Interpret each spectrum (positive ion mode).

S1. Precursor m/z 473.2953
strong (>30%): 133.0858 103.0756 [C5H11O2+] 89.0601 [C4H9O2+]
medium (5-30%): 177.1120 [C8H17O4+] 147.1014 [C7H15O3+] 104.0789 90.0634 87.0445 [C4H7O2+]
weak (<5%): 134.0891
Best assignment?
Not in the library, but it fragments like undecaethylene glycol (OCCOCCOCCOCCOCCOCCOCCOCCOCCOCCOCCO) offset by -30.0106 = -CH2O. Formula C21H44O11, [M+H]+. The link is tentative. RT = 2.6 min

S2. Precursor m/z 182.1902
strong (>30%): 182.1901 [precursor]
medium (5-30%): 100.1124 [C6H14N+ loss of C6H10] 83.0860 [C6H11+ loss of C6H13N]
weak (<5%): 101.1157 84.0893
What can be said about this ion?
Composition C12H24N+; not identified further. Estimated probability 1.00. RT = 2.6 min

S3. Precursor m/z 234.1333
strong (>30%): 217.1067 [C10H17O5+ loss of NH3] 173.0807 155.0700
medium (5-30%): 218.1101 214.0670 199.0962 [C10H15O4+ loss of H2O + NH3] 174.0840 155.0469 146.0410 129.0546 [C6H9O3+] 124.0463 111.0442 [C6H7O2+]
weak (<5%): 101.0600 [C5H9O2+] 89.0601 [C4H9O2+]
Annotation?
Composition C10H20NO5+; not identified further. Estimated probability 1.00. RT = 2.6 min

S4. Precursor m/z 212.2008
strong (>30%): 212.2006 [precursor] 130.1226 [C7H16NO+ loss of C6H10] 112.1123 [C7H14N+]
medium (5-30%): 131.1261 83.0860 [C6H11+]
weak (<5%): 113.1156
Identity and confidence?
Ion C13H26NO+, likely [M+H]+ of C13H25NO; structure open. Estimated probability 0.98. RT = 2.7 min.
Candidates for C13H25NO [M+H]+, with the chance of each: N-cyclohexyl-N-methylcyclohexanamine oxide, C[N+]([O-])(C1CCCCC1)C1CCCCC1 (in silico) (0.09); 2-[cyclohexyl(methyl)amino]cyclohexan-1-ol, CN(C1CCCCC1)C1CCCCC1O (0.07); not listed (0.84)

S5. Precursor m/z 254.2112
strong (>30%): 254.2110 [precursor] 172.1330 [C9H18NO2+ loss of C6H10]
medium (5-30%): 112.1122 [C7H14N+] 90.0554 [C3H8NO2+] 83.0860 [C6H11+]
weak (<5%): 173.1365 114.1278 [C7H16N+]
Identity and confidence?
Composition C15H28NO2+; not identified further. Estimated probability 0.94. RT = 2.7 min

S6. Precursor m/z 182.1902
strong (>30%): 182.1901 [precursor]
medium (5-30%): 100.1124 [C6H14N+ loss of C6H10] 83.0860 [C6H11+ loss of C6H13N]
weak (<5%): 101.1156
What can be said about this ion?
Composition C12H24N+; not identified further. Estimated probability 1.00. RT = 2.7 min

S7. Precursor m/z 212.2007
strong (>30%): 212.2006 [precursor] 130.1226 [C7H16NO+ loss of C6H10] 112.1123 [C7H14N+]
medium (5-30%): 131.1261 83.0860 [C6H11+]
weak (<5%): 113.1156
What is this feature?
Ion C13H26NO+, likely [M+H]+ of C13H25NO; structure open. Estimated probability 0.98. RT = 2.8 min.
Candidates for C13H25NO [M+H]+, with the chance of each: N-cyclohexyl-N-methylcyclohexanamine oxide, C[N+]([O-])(C1CCCCC1)C1CCCCC1 (in silico) (0.09); 2-[cyclohexyl(methyl)amino]cyclohexan-1-ol, CN(C1CCCCC1)C1CCCCC1O (0.07); not listed (0.84)

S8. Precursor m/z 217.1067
strong (>30%): 217.1067 [precursor] 173.0807 155.0701 111.0442 [C6H7O2+]
medium (5-30%): 199.0962 [C10H15O4+ loss of H2O] 174.0840 156.0734 129.0546 [C6H9O3+ loss of C4H8O2] 127.0753 [C7H11O2+ loss of C3H6O3] 112.0475 101.0600 [C5H9O2+] 89.0601 [C4H9O2+] 83.0496 [C5H7O+]
Annotation?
Composition C10H17O5+; not identified further. Possibly formed in the source. Estimated probability 0.99. RT = 2.8 min

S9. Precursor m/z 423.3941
strong (>30%): 212.2006 [C13H26NO+]
medium (5-30%): 213.2039 130.1226 [C7H16NO+] 112.1123 [C7H14N+]
Identity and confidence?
Composition C26H51N2O2+; not identified further. Estimated probability 0.99. RT = 2.8 min

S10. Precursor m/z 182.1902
strong (>30%): 182.1902 [precursor]
medium (5-30%): 100.1124 [C6H14N+ loss of C6H10] 83.0860 [C6H11+ loss of C6H13N]
weak (<5%): 113.9638 101.1156
What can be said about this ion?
Composition C12H24N+; not identified further. Estimated probability 1.00. RT = 2.8 min

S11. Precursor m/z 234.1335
strong (>30%): 217.1068 [C10H17O5+ loss of NH3] 173.0807 155.0701
medium (5-30%): 218.1102 199.0963 [C10H15O4+ loss of H2O + NH3] 174.0840 129.0546 [C6H9O3+] 111.0442 [C6H7O2+]
weak (<5%): 101.0600 [C5H9O2+] 89.0601 [C4H9O2+]
What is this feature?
Composition C10H20NO5+; not identified further. Estimated probability 1.00. RT = 2.8 min

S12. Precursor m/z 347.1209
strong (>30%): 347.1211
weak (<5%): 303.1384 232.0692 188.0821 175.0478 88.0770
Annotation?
Unassigned. RT = 2.8 min

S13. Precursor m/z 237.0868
strong (>30%): 237.0867 [precursor] 193.0970 [C10H13N2O2+ loss of CO2]
medium (5-30%): 219.0762 [C11H11N2O3+ loss of H2O] 194.1004 149.0708 [C8H9N2O+ loss of C3H4O3] 121.0762 [C7H9N2+]
weak (<5%): 175.0502 [C9H7N2O2+ loss of C2H6O2] 147.0551 [C8H7N2O+ loss of C3H6O3] 106.0654 [C7H8N+]
What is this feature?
Ion C11H13N2O4+, likely [M+H]+ of C11H12N2O4; structure open. Estimated probability 0.96. RT = 2.9 min

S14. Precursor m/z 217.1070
strong (>30%): 217.1068 [precursor] 173.0807 155.0701 111.0443 [C6H7O2+]
medium (5-30%): 199.0962 [C10H15O4+ loss of H2O] 174.0840 156.0735 129.0546 [C6H9O3+ loss of C4H8O2] 127.0754 [C7H11O2+ loss of C3H6O3] 112.0475 101.0600 [C5H9O2+] 89.0601 [C4H9O2+] 83.0496 [C5H7O+]
Which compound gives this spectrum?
Composition C10H17O5+; not identified further. Possibly formed in the source. Estimated probability 0.99. RT = 2.9 min

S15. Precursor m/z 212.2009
strong (>30%): 212.2007 [precursor] 130.1226 [C7H16NO+ loss of C6H10] 112.1123 [C7H14N+]
medium (5-30%): 83.0860 [C6H11+]
weak (<5%): 131.1261 113.1156
Identity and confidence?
Ion C13H26NO+, likely [M+H]+ of C13H25NO; structure open. Estimated probability 0.98. RT = 2.9 min.
Candidates for C13H25NO [M+H]+, with the chance of each: N-cyclohexyl-N-methylcyclohexanamine oxide, C[N+]([O-])(C1CCCCC1)C1CCCCC1 (in silico) (0.09); 2-[cyclohexyl(methyl)amino]cyclohexan-1-ol, CN(C1CCCCC1)C1CCCCC1O (0.07); not listed (0.84)

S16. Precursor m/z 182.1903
strong (>30%): 182.1902 [precursor]
medium (5-30%): 100.1124 [C6H14N+ loss of C6H10] 83.0860 [C6H11+ loss of C6H13N]
weak (<5%): 131.9741 113.9639 101.1157
What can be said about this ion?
Composition C12H24N+; not identified further. Likely class: Organonitrogen compounds. Estimated probability 1.00. RT = 2.9 min

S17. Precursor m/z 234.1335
strong (>30%): 217.1068 [C10H17O5+ loss of NH3] 173.0807 155.0701
medium (5-30%): 218.1101 199.0963 [C10H15O4+ loss of H2O + NH3] 174.0840 129.0546 [C6H9O3+] 111.0443 [C6H7O2+]
weak (<5%): 101.0600 [C5H9O2+] 89.0601 [C4H9O2+]
Identity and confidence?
Composition C10H20NO5+; not identified further. Estimated probability 1.00. RT = 2.9 min

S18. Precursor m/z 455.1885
strong (>30%): 455.1881 [precursor] 239.0887
medium (5-30%): 240.0920 103.0757 [C5H11O2+]
weak (<5%): 89.0601 [C4H9O2+]
Identity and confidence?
Composition C20H32NaO10+; not identified further. Likely class: Carboxylic acids and derivatives. Another ion of the same compound would help confirm this. Estimated probability 0.92. RT = 2.9 min

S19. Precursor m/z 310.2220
strong (>30%): 147.1014 [C7H15O3+] 103.0757 [C5H11O2+]
medium (5-30%): 310.2218 [precursor] 173.1171 133.0859 129.0910 [C7H13O2+] 104.0790 89.0602 [C4H9O2+] 87.0445 [C4H7O2+] 85.0653 [C5H9O+]
weak (<5%): 293.1954 [C14H29O6+ loss of NH3]
What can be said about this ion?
Ion C14H32NO6+, likely [M+NH4]+ of C14H28O6; structure open. Estimated probability 0.99. RT = 3.0 min.
Candidates for C14H28O6 [M+NH4]+, with the chance of each: C=CCOCCOCCOCCOCCOCCOC (0.44); not listed (0.56)

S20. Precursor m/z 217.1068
strong (>30%): 217.1068 [precursor] 173.0807 155.0701 111.0443 [C6H7O2+]
medium (5-30%): 199.0963 [C10H15O4+ loss of H2O] 174.0841 156.0735 129.0546 [C6H9O3+ loss of C4H8O2] 127.0753 [C7H11O2+ loss of C3H6O3] 112.0476 101.0600 [C5H9O2+] 89.0601 [C4H9O2+] 83.0496 [C5H7O+]
Identity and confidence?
Composition C10H17O5+; not identified further. Estimated probability 0.99. RT = 3.0 min

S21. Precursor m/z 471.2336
strong (>30%): 217.1068 [C10H17O5+] 193.0970 [C10H13N2O2+] 173.0807 155.0701 149.0709 [C8H9N2O+]
medium (5-30%): 365.1702 [C18H25N2O6+] 261.1330 [C12H21O6+] 259.1073 [C14H15N2O3+] 255.1336 [C12H19N2O4+] 218.1102 213.1020 [C13H13N2O+] 199.0962 [C10H15O4+] 194.1004 156.0735 129.0547 [C6H9O3+] 111.0443 [C6H7O2+] 89.0602 [C4H9O2+] 83.0496 [C5H7O+]
weak (<5%): 366.1736 150.0746 107.0704 [C4H11O3+]
Annotation?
Ion C22H35N2O9+, likely [M+H]+ of C22H34N2O9; structure open. Estimated probability 0.96. RT = 3.0 min

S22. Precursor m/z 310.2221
strong (>30%): 147.1014 [C7H15O3+] 103.0757 [C5H11O2+]
medium (5-30%): 310.2220 [precursor] 293.1949 [C14H29O6+ loss of NH3] 173.1171 133.0859 129.0910 [C7H13O2+] 104.0802 89.0602 [C4H9O2+] 87.0445 [C4H7O2+] 85.0653 [C5H9O+]
weak (<5%): 148.1049
Annotation?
Ion C14H32NO6+, likely [M+NH4]+ of C14H28O6; structure open. Likely class: Organooxygen compounds. Estimated probability 0.99. RT = 3.0 min.
Candidates for C14H28O6 [M+NH4]+, with the chance of each: C=CCOCCOCCOCCOCCOCCOC (0.44); not listed (0.56)

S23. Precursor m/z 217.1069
strong (>30%): 217.1068 [precursor] 173.0807 155.0701 111.0442 [C6H7O2+]
medium (5-30%): 199.0962 [C10H15O4+ loss of H2O] 174.0840 156.0735 129.0546 [C6H9O3+ loss of C4H8O2] 127.0754 [C7H11O2+ loss of C3H6O3] 112.0475 101.0600 [C5H9O2+] 89.0601 [C4H9O2+] 83.0496 [C5H7O+]
What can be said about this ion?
Composition C10H17O5+; not identified further. Possibly formed in the source. Estimated probability 0.99. RT = 3.0 min

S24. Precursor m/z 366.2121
strong (>30%): 349.1852 [C16H29O8+ loss of NH3] 217.1068 [C10H17O5+] 173.0807 155.0701
medium (5-30%): 350.1886 305.1590 [C14H25O7+ loss of C2H7NO] 261.1329 [C12H21O6+] 174.0840 156.0735 111.0443 [C6H7O2+] 89.0602 [C4H9O2+] 83.0496 [C5H7O+]
weak (<5%): 366.2128 [precursor] 262.1362 218.1102
Identity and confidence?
Ion C16H32NO8+, likely [M+NH4]+ of C16H28O8; structure open. Estimated probability 0.99. RT = 3.1 min

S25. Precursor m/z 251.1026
strong (>30%): 251.1023 [precursor] 193.0606 [C9H9N2O3+ loss of C3H6O] 175.0500 [C9H7N2O2+ loss of C3H8O2]
medium (5-30%): 215.0815 [C12H11N2O2+ loss of 2 H2O] 207.1126 [C11H15N2O2+ loss of CO2] 194.0639 189.1022 [C11H13N2O+ loss of CH2O3] 187.0864 [C11H11N2O+ loss of CH2O2 + H2O] 176.0536 163.1228 [C10H15N2+ loss of C2O4] 149.0709 [C8H9N2O+] 147.0551 [C8H7N2O+] 103.0756 [C5H11O2+] 89.0601 [C4H9O2+]
weak (<5%): 233.0919 [C12H13N2O3+ loss of H2O] 164.1068 [C10H14NO+ loss of C2HNO3] 161.1072 [C10H13N2+ loss of C2H2O4] 104.0497 [C7H6N+]
What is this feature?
Ion C12H15N2O4+, likely [M+H]+ of C12H14N2O4; structure open. Estimated probability 0.97. RT = 3.1 min

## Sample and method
Organism: Homo sapiens
Mass spectrometer: Q Exactive
Preparation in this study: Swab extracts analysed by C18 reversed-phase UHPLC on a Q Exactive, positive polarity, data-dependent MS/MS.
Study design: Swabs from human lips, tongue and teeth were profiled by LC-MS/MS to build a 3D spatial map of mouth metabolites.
Material: mouth swab
Method: C18 RP-UHPLC, Q Exactive, positive mode
Study: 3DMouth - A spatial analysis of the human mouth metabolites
